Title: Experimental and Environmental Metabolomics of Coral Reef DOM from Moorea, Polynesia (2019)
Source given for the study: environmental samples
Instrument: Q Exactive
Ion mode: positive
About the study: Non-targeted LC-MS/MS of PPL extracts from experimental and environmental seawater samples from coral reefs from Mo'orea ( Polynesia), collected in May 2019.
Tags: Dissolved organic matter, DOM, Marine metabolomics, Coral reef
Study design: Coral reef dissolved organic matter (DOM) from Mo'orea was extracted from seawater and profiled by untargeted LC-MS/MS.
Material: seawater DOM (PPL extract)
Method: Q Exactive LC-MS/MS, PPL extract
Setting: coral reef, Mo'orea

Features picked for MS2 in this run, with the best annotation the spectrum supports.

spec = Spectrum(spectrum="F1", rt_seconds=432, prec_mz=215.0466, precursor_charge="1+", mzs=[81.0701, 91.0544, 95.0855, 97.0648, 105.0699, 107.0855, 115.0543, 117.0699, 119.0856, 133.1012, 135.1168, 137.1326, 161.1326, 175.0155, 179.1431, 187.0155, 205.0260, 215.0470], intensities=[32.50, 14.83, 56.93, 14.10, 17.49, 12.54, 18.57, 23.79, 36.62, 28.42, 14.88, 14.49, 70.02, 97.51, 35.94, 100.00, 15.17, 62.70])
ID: Likely formula C9H11O4P ([M+H]+, ion C9H12O4P+). Estimated probability 0.91.
Peaks:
81.0701 C6H9+ loss of C3H3O4P
91.0544 C7H7+ loss of C2H5O4P
95.0855 C7H11+ loss of C2HO4P
97.0648 C6H9O+ loss of C3H3O3P
105.0699 C8H9+ loss of CH3O4P
107.0855 C8H11+ loss of CHO4P
115.0543 C9H7+ loss of H5O4P
117.0699 C9H9+ loss of H3PO4
119.0856 C9H11+ loss of HO4P
175.0155 C6H8O4P+ loss of C3H4
187.0155 C7H8O4P+ loss of C2H4
215.0470 precursor

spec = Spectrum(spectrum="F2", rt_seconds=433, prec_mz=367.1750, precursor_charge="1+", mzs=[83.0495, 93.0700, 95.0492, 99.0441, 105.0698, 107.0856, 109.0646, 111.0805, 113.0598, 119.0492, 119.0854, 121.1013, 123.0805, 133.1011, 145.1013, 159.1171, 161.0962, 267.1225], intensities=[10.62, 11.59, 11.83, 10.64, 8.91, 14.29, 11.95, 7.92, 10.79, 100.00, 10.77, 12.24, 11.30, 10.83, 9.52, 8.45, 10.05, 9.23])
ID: Ion formula C19H27O7+; adduct and structure open. Estimated probability 0.97.
Peaks:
83.0495 C5H7O+
93.0700 C7H9+
95.0492 C6H7O+
99.0441 C5H7O2+
105.0698 C8H9+
107.0856 C8H11+
109.0646 C7H9O+
111.0805 C7H11O+
113.0598 C6H9O2+
119.0492 C8H7O+
119.0854 C9H11+
123.0805 C8H11O+
133.1011 C10H13+
145.1013 C11H13+
159.1171 C12H15+
161.0962 C11H13O+
267.1225 C14H19O5+ loss of C5H8O2

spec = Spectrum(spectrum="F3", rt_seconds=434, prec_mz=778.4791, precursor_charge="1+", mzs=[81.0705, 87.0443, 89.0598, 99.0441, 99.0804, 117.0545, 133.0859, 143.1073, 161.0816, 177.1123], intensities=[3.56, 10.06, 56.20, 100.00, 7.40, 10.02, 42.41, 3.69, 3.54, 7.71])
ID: Likely formula C35H68O17 ([M+NH4]+, ion C35H72NO17+). Estimated probability 0.99.
Peaks:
87.0443 C4H7O2+
89.0598 C4H9O2+
99.0441 C5H7O2+
99.0804 C6H11O+
117.0545 C5H9O3+
133.0859 C6H13O3+
177.1123 C8H17O4+
Possible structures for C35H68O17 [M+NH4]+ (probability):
C#CCOCCOCCOCCOCCOCCOCCOCCOCCOCCOCCOCCOCCOCCOCCOCCOCCO 0.16
something else 0.84

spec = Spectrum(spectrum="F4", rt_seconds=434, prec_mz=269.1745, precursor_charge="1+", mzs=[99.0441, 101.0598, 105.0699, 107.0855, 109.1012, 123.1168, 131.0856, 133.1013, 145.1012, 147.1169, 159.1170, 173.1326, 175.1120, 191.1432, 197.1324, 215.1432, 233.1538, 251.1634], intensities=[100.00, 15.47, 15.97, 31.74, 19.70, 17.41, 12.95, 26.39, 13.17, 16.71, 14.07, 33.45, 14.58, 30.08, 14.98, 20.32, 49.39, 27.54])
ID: Ion formula C15H25O4+; adduct and structure open. Estimated probability 1.00.
Peaks:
99.0441 C5H7O2+ loss of C10H18O2
101.0598 C5H9O2+ loss of C10H16O2
105.0699 C8H9+ loss of C7H16O4
107.0855 C8H11+ loss of C7H14O4
109.1012 C8H13+ loss of C7H12O4
123.1168 C9H15+ loss of C6H10O4
131.0856 C10H11+ loss of C5H14O4
133.1013 C10H13+ loss of C5H12O4
145.1012 C11H13+ loss of C4H12O4
147.1169 C11H15+ loss of C4H10O4
159.1170 C12H15+ loss of C3H10O4
173.1326 C13H17+ loss of C2H8O4
175.1120 C12H15O+ loss of C3H10O3
191.1432 C13H19O+ loss of C2H6O3
197.1324 C15H17+ loss of H8O4
215.1432 C15H19O+ loss of 3 H2O
233.1538 C15H21O2+ loss of 2 H2O
251.1634 C15H23O3+ loss of H2O

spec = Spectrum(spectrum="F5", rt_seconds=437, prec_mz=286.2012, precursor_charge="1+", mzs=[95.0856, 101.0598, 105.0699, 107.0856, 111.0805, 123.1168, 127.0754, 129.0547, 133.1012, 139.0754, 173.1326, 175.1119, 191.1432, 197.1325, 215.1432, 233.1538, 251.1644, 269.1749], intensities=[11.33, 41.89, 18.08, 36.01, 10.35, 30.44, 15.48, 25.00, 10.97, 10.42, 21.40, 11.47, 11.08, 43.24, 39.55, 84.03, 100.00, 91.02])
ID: Likely formula C15H24O4 ([M+NH4]+, ion C15H28NO4+). Estimated probability 0.98.
Peaks:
95.0856 C7H11+ loss of C8H17NO4
101.0598 C5H9O2+ loss of C10H19NO2
105.0699 C8H9+ loss of C7H19NO4
107.0856 C8H11+ loss of C7H17NO4
111.0805 C7H11O+ loss of C8H17NO3
123.1168 C9H15+ loss of C6H13NO4
127.0754 C7H11O2+ loss of C8H17NO2
129.0547 C6H9O3+ loss of C9H19NO
133.1012 C10H13+ loss of C5H15NO4
139.0754 C8H11O2+ loss of C7H17NO2
173.1326 C13H17+ loss of C2H11NO4
175.1119 C12H15O+ loss of C3H13NO3
191.1432 C13H19O+ loss of C2H9NO3
197.1325 C15H17+ loss of H11NO4
215.1432 C15H19O+ loss of H9NO3
233.1538 C15H21O2+ loss of 2 H2O + NH3
251.1644 C15H23O3+ loss of H2O + NH3
269.1749 C15H25O4+ loss of NH3

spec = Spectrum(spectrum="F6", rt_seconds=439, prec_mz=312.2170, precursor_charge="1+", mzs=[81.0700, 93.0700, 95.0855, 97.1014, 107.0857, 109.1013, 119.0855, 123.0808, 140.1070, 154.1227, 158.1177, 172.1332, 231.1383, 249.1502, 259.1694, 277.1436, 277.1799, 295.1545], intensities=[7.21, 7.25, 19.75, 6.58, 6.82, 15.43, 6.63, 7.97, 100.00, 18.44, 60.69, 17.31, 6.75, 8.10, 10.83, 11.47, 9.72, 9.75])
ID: Ion formula C17H30NO4+; adduct and structure open. Estimated probability 1.00.
Peaks:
81.0700 C6H9+
93.0700 C7H9+
95.0855 C7H11+
97.1014 C7H13+
107.0857 C8H11+
109.1013 C8H13+
119.0855 C9H11+ loss of C8H19NO4
123.0808 C8H11O+ loss of C9H19NO3
140.1070 C8H14NO+ loss of C9H16O3
154.1227 C9H16NO+ loss of C8H14O3
158.1177 C8H16NO2+ loss of C9H14O2
172.1332 C9H18NO2+ loss of C8H12O2
231.1383 C15H19O2+ loss of C2H11NO2
259.1694 C17H23O2+ loss of 2 H2O + NH3
277.1799 C17H25O3+ loss of H2O + NH3

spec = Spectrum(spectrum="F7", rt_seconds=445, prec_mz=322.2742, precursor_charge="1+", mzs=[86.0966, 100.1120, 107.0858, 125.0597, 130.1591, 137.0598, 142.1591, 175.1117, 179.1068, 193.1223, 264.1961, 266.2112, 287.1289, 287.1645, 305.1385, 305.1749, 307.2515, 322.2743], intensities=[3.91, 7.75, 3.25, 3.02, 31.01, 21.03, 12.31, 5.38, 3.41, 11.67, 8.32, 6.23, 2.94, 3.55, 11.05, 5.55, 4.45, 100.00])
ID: Ion formula C20H36NO2+; adduct and structure open. Estimated probability 1.00.
Peaks:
86.0966 C5H12N+
100.1120 C6H14N+
107.0858 C8H11+
125.0597 C7H9O2+ loss of C13H27N
130.1591 C8H20N+ loss of C12H16O2
137.0598 C8H9O2+ loss of C12H27N
142.1591 C9H20N+ loss of C11H16O2
175.1117 C12H15O+ loss of C8H21NO
179.1068 C11H15O2+ loss of C9H21N
193.1223 C12H17O2+ loss of C8H19N
264.1961 C16H26NO2+ loss of C4H10
266.2112 C16H28NO2+ loss of C4H8
307.2515 C19H33NO2+•
322.2743 precursor

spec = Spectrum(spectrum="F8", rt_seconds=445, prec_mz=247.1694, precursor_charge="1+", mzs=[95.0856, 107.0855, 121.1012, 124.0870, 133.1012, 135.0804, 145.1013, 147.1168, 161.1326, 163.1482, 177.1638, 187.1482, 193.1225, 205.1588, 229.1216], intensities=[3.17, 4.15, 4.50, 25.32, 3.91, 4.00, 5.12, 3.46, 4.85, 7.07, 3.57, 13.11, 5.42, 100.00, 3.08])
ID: Ion formula C16H23O2+; adduct and structure open. Estimated probability 1.00.
Peaks:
107.0855 C8H11+ loss of C8H12O2
135.0804 C9H11O+ loss of C7H12O
145.1013 C11H13+ loss of C5H10O2
161.1326 C12H17+ loss of C4H6O2
163.1482 C12H19+ loss of C4H4O2
187.1482 C14H19+ loss of C2H4O2
193.1225 C12H17O2+ loss of C4H6
205.1588 C14H21O+ loss of C2H2O
